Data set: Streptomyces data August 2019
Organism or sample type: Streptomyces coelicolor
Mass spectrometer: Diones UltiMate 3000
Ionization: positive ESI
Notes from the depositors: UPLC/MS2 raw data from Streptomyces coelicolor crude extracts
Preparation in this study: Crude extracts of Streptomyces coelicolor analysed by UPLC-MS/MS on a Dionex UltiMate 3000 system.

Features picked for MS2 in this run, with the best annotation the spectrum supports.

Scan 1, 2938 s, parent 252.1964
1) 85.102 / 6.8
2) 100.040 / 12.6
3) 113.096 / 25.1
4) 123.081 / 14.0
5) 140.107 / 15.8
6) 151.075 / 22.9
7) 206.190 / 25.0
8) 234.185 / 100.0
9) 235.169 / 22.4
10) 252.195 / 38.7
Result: Main product ions: 234.185 C15H24NO+, 206.190 C14H24N+, 151.075 C9H11O2+, 113.096 C7H13O+. Ion formula C15H26NO2+; adduct and structure open. Estimated probability 0.99.

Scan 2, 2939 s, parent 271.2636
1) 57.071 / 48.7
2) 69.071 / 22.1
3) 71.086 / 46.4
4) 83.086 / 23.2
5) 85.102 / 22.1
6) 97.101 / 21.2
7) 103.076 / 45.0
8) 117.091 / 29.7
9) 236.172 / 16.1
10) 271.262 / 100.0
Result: Likely formula C17H34O2 ([M+H]+, ion C17H35O2+). Likely class: Fatty Acyls. Estimated probability 0.95.
Candidates for C17H34O2 [M+H]+, with the chance of each: Methyl hexadecanoate, CCCCCCCCCCCCCCCC(=O)OC, p=37%; other, p=63%

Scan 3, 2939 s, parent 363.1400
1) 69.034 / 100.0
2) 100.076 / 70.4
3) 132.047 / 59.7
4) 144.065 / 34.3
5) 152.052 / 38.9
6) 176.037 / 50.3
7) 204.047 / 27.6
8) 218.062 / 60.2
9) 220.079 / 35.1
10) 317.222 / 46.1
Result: Likely formula C18H22N2O4S ([M+H]+, ion C18H23N2O4S+). Estimated probability 0.92.

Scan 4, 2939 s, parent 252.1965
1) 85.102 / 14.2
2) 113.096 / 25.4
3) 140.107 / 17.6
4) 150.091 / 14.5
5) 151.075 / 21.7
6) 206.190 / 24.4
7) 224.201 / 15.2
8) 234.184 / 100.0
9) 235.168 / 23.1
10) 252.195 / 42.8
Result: Ion formula C15H26NO2+; adduct and structure open. Estimated probability 0.99.

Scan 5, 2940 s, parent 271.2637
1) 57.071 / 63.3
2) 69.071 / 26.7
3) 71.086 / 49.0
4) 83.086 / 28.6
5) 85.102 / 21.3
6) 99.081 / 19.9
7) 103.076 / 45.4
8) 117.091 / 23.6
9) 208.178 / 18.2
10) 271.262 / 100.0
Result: Likely formula C17H34O2 ([M+H]+, ion C17H35O2+). Likely class: Fatty Acyls. Estimated probability 0.97.
Candidates for C17H34O2 [M+H]+, with the chance of each: Methyl hexadecanoate, CCCCCCCCCCCCCCCC(=O)OC, p=37%; other, p=63%

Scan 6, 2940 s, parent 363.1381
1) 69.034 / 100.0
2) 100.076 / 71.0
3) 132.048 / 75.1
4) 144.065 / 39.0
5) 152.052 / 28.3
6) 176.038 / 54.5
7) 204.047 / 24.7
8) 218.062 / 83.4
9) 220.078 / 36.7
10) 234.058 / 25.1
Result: Likely formula C18H22N2O4S ([M+H]+, ion C18H23N2O4S+). Estimated probability 0.93.

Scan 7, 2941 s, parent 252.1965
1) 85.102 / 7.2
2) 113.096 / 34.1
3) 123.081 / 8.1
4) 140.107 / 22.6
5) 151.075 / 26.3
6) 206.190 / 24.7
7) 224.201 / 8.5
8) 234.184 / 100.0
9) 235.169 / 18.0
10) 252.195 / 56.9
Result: Ion formula C15H26NO2+; adduct and structure open. Estimated probability 0.99.

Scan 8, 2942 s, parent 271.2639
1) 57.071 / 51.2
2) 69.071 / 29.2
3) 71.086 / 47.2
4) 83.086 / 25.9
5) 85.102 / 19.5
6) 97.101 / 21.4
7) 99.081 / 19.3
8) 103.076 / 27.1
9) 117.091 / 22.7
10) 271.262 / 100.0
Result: Likely formula C17H34O2 ([M+H]+, ion C17H35O2+). Estimated probability 0.95.
Candidates for C17H34O2 [M+H]+, with the chance of each: Methyl hexadecanoate, CCCCCCCCCCCCCCCC(=O)OC, p=37%; other, p=63%

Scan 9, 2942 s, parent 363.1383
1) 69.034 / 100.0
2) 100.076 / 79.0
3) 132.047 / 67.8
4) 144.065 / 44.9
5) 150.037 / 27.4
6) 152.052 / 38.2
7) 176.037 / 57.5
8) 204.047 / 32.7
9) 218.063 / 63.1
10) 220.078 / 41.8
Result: Assigned ions: 218.063 C12H12NOS+, 132.047 C5H10NOS+, 100.076 C5H10NO+, 69.034 C4H5O+. Likely formula C18H22N2O4S ([M+H]+, ion C18H23N2O4S+). Estimated probability 0.93.

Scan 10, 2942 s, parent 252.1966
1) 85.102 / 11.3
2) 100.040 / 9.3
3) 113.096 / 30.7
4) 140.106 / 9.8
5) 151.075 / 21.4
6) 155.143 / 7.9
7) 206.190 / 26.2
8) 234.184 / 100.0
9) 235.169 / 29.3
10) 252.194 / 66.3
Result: Ion formula C15H26NO2+; adduct and structure open. Estimated probability 0.99.

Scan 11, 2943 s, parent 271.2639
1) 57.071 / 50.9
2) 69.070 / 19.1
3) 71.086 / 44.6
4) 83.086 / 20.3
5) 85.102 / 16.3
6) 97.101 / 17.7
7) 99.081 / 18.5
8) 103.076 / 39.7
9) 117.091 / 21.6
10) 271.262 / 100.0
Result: Likely formula C17H34O2 ([M+H]+, ion C17H35O2+). Likely class: Fatty Acyls. Estimated probability 0.96.
Candidates for C17H34O2 [M+H]+, with the chance of each: Methyl hexadecanoate, CCCCCCCCCCCCCCCC(=O)OC, p=37%; other, p=63%

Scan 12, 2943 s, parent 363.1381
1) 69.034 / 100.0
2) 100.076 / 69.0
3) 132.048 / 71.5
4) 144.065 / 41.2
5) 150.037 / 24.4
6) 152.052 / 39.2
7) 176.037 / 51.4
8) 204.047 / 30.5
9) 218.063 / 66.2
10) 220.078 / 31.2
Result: Main product ions: 218.063 C12H12NOS+, 132.048 C5H10NOS+, 100.076 C5H10NO+, 69.034 C4H5O+. Likely formula C18H22N2O4S ([M+H]+, ion C18H23N2O4S+). Estimated probability 0.93.

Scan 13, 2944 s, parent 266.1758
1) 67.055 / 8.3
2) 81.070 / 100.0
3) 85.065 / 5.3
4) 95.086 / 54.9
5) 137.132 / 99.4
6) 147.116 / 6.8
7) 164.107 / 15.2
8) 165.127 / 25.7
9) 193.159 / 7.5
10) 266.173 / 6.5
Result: Peaks explained: 137.132 C10H17+, 81.070 C6H9+. Ion formula C15H24NO3+; adduct and structure open. Estimated probability 1.00.

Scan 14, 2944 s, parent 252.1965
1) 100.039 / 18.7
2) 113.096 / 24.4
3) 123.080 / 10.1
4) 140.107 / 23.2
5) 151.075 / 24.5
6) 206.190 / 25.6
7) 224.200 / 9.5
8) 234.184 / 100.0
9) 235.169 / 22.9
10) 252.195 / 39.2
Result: Ion formula C15H26NO2+; adduct and structure open. Estimated probability 0.99.

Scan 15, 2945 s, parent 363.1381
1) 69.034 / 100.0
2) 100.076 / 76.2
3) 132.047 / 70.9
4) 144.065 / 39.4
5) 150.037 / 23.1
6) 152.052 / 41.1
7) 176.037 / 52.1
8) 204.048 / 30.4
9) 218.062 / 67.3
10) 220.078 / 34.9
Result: Likely formula C18H22N2O4S ([M+H]+, ion C18H23N2O4S+). Estimated probability 0.93.

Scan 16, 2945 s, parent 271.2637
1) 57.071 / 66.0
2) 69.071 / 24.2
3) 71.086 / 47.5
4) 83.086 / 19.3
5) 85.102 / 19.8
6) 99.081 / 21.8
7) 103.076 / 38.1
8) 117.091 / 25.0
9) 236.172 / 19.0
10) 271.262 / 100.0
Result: Likely formula C17H34O2 ([M+H]+, ion C17H35O2+). Likely class: Fatty Acyls. Estimated probability 0.95.
Candidates for C17H34O2 [M+H]+, with the chance of each: Methyl hexadecanoate, CCCCCCCCCCCCCCCC(=O)OC, p=37%; other, p=63%

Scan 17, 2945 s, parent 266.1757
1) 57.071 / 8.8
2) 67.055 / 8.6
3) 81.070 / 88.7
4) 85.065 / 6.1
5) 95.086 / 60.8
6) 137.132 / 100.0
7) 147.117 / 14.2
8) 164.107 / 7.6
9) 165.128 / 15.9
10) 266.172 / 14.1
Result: Ion formula C15H24NO3+; adduct and structure open. Estimated probability 1.00.

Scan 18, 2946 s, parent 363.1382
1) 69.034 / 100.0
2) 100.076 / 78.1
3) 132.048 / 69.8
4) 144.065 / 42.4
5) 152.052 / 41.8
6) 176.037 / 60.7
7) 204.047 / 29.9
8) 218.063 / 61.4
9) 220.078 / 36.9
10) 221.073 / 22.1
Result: Likely formula C18H22N2O4S ([M+H]+, ion C18H23N2O4S+). Estimated probability 0.93.

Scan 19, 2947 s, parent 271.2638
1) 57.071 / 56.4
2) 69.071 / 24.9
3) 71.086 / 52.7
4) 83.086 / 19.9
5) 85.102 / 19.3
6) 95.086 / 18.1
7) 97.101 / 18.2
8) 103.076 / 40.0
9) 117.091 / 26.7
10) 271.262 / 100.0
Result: Likely formula C17H34O2 ([M+H]+, ion C17H35O2+). Likely class: Fatty Acyls. Estimated probability 0.96.
Candidates for C17H34O2 [M+H]+, with the chance of each: Methyl hexadecanoate, CCCCCCCCCCCCCCCC(=O)OC, p=37%; other, p=63%

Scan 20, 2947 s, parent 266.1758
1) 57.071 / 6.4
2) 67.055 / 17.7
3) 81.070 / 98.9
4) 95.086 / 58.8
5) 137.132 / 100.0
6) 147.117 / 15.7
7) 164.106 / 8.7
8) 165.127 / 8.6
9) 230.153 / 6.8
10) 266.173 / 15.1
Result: Ion formula C15H24NO3+; adduct and structure open. Estimated probability 1.00.

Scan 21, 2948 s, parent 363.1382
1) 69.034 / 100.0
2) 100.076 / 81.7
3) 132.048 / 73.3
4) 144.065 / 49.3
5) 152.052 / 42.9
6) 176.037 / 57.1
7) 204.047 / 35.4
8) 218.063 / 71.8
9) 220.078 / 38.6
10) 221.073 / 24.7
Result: Assigned ions: 218.063 C12H12NOS+, 132.048 C5H10NOS+, 100.076 C5H10NO+, 69.034 C4H5O+. Likely formula C18H22N2O4S ([M+H]+, ion C18H23N2O4S+). Estimated probability 0.93.

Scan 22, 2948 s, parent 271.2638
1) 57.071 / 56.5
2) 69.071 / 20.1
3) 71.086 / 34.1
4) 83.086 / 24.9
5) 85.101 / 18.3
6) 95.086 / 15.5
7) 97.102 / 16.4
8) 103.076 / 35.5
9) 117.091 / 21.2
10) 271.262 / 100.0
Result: Fragments: 117.091 C6H13O2+, 103.076 C5H11O2+, 83.086 C6H11+, 71.086 C5H11+, 69.071 C5H9+, 57.071 C4H9+. Likely formula C17H34O2 ([M+H]+, ion C17H35O2+). Estimated probability 0.97.
Candidates for C17H34O2 [M+H]+, with the chance of each: Methyl hexadecanoate, CCCCCCCCCCCCCCCC(=O)OC, p=37%; other, p=63%

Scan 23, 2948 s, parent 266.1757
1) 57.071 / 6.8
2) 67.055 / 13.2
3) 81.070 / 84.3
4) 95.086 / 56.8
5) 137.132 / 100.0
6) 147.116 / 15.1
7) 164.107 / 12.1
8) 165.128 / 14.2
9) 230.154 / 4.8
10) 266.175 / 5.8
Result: Ion formula C15H24NO3+; adduct and structure open. Estimated probability 1.00.

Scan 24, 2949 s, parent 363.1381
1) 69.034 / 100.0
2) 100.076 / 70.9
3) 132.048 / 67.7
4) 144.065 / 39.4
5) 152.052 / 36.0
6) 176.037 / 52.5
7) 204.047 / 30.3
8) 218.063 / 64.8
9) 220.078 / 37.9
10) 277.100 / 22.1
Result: Main product ions: 218.063 C12H12NOS+, 132.048 C5H10NOS+, 100.076 C5H10NO+, 69.034 C4H5O+. Likely formula C18H22N2O4S ([M+H]+, ion C18H23N2O4S+). Estimated probability 0.93.

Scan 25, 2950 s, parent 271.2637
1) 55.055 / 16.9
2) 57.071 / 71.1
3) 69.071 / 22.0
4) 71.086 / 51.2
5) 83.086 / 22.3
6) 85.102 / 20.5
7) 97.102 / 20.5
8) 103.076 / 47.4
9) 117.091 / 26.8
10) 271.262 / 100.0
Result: Likely formula C17H34O2 ([M+H]+, ion C17H35O2+). Likely class: Fatty Acyls. Estimated probability 0.97.
Candidates for C17H34O2 [M+H]+, with the chance of each: Methyl hexadecanoate, CCCCCCCCCCCCCCCC(=O)OC, p=38%; other, p=62%

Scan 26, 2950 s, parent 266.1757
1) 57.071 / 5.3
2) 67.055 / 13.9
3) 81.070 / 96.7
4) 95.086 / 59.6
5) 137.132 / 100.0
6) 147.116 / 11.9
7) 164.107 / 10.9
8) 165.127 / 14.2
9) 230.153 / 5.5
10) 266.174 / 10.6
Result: Fragment formulas: 137.132 C10H17+, 95.086 C7H11+, 81.070 C6H9+. Ion formula C15H24NO3+; adduct and structure open. Estimated probability 1.00.

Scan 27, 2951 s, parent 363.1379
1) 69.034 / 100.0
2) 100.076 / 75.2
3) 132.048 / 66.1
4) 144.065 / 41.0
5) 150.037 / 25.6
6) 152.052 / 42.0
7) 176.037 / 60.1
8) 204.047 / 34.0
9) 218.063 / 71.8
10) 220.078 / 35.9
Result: Likely formula C18H22N2O4S ([M+H]+, ion C18H23N2O4S+). Estimated probability 0.93.

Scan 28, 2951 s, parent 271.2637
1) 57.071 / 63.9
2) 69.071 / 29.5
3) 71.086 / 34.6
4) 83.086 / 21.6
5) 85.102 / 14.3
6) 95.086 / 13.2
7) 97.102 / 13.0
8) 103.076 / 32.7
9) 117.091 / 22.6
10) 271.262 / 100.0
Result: Likely formula C17H34O2 ([M+H]+, ion C17H35O2+). Likely class: Fatty Acyls. Estimated probability 0.97.
Candidates for C17H34O2 [M+H]+, with the chance of each: Methyl hexadecanoate, CCCCCCCCCCCCCCCC(=O)OC, p=37%; other, p=63%

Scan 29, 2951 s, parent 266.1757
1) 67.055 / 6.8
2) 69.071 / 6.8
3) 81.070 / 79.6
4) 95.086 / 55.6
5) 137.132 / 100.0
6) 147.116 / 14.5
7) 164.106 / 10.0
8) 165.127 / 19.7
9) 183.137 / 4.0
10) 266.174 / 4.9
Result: Ion formula C15H24NO3+; adduct and structure open. Estimated probability 1.00.

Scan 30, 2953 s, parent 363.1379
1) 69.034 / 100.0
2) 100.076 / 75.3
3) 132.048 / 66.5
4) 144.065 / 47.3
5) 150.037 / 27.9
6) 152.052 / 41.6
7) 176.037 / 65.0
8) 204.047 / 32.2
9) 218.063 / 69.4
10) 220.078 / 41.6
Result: Likely formula C18H22N2O4S ([M+H]+, ion C18H23N2O4S+). Estimated probability 0.93.

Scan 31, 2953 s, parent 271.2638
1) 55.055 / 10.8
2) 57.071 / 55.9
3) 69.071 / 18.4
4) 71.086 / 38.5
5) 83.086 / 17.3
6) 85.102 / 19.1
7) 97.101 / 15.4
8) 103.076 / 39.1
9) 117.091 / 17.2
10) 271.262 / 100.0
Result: Likely formula C17H34O2 ([M+H]+, ion C17H35O2+). Estimated probability 0.98.
Candidates for C17H34O2 [M+H]+, with the chance of each: Methyl hexadecanoate, CCCCCCCCCCCCCCCC(=O)OC, p=38%; other, p=62%

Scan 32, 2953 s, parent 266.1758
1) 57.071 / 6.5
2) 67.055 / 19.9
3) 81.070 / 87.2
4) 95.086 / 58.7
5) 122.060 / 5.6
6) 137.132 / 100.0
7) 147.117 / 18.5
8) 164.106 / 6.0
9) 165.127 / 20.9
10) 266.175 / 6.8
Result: Ion formula C15H24NO3+; adduct and structure open. Estimated probability 1.00.

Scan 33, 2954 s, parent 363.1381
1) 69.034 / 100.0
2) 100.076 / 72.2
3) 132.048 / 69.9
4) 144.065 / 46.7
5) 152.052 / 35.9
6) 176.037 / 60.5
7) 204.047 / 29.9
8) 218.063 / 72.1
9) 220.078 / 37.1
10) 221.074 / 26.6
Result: Likely formula C18H22N2O4S ([M+H]+, ion C18H23N2O4S+). Estimated probability 0.93.

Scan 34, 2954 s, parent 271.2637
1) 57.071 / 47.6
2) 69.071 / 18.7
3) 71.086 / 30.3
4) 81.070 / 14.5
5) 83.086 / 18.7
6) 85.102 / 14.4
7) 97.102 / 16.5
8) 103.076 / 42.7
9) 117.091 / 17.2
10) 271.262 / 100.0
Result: Likely formula C17H34O2 ([M+H]+, ion C17H35O2+). Likely class: Fatty Acyls. Estimated probability 0.97.
Candidates for C17H34O2 [M+H]+, with the chance of each: Methyl hexadecanoate, CCCCCCCCCCCCCCCC(=O)OC, p=37%; other, p=63%

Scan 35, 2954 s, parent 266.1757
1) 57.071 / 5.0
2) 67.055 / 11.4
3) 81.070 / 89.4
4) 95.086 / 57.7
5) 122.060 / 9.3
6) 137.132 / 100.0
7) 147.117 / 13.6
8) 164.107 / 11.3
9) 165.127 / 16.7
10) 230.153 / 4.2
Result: Ion formula C15H24NO3+; adduct and structure open. Estimated probability 1.00.

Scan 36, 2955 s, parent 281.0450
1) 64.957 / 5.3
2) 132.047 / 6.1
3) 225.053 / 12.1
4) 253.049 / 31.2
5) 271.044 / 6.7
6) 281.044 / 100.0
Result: Fragment formulas: 253.049 C15H9O4+, 225.053 C14H9O3+. Ion formula C16H9O5+; adduct and structure open. Estimated probability 0.98.

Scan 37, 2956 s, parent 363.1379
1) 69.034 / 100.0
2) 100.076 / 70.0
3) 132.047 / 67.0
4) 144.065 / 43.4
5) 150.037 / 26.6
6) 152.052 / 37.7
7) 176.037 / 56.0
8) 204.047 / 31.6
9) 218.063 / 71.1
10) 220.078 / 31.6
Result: Peaks explained: 218.063 C12H12NOS+, 176.037 C6H10NO3S+, 144.065 C6H10NO3+, 132.047 C5H10NOS+, 100.076 C5H10NO+, 69.034 C4H5O+. Likely formula C18H22N2O4S ([M+H]+, ion C18H23N2O4S+). Estimated probability 0.93.

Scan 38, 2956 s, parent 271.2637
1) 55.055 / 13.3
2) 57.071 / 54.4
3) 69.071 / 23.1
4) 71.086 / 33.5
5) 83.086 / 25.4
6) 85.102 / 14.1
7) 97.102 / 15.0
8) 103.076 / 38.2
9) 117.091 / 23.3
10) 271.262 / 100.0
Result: Fragments: 103.076 C5H11O2+, 71.086 C5H11+, 57.071 C4H9+. Likely formula C17H34O2 ([M+H]+, ion C17H35O2+). Likely class: Fatty Acyls. Estimated probability 0.98.
Candidates for C17H34O2 [M+H]+, with the chance of each: Methyl hexadecanoate, CCCCCCCCCCCCCCCC(=O)OC, p=38%; other, p=62%
